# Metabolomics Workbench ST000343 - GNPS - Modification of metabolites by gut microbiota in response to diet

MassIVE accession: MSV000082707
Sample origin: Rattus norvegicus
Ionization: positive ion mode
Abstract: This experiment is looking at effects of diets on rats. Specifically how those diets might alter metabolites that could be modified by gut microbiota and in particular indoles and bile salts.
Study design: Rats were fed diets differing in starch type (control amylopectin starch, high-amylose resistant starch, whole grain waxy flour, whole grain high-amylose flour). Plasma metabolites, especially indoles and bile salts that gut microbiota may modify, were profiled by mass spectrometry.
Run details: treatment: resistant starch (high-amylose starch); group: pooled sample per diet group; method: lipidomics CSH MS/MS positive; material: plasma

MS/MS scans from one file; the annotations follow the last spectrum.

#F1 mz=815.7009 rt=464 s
81.065 (14), 81.083 (13), 184.073 (100, C5H15NO4P+), 184.161 (7), 184.194 (9), 314.011 (6), 394.830 (12), 459.438 (12), 784.374 (5), 815.699 (7, C47H96N2O6P+ (precursor))
#F2 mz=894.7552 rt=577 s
125.093 (24), 133.100 (23, C10H13+), 245.225 (25, C18H29+), 287.247 (38), 311.258 (45, C19H35O3+), 573.492 (100), 597.486 (67, C39H65O4+), 623.512 (44, C37H69NO6+•), 877.726 (44, C57H97O6+ (loss of NH3)), 894.742 (25, C57H100NO6+ (precursor))
#F3 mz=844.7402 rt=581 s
81.071 (10), 97.101 (12, C7H13+), 173.129 (8), 217.192 (15), 263.234 (16), 468.455 (8, C33H58N+), 547.473 (100), 551.792 (8), 573.490 (44), 599.505 (49)

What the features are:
F1 (815.7009): Fragments are those of a sphingomyelin. Mass fits SM 42:1;O2, C47H95N2O6P, as [M+H]+.
F2 (894.7552): The ion is C57H100NO6+. Likely class: Glycerolipids.
F3 (844.7402): [M+NH4]+ of TG 50:4, C53H94O6 (rule-based lipid annotation).
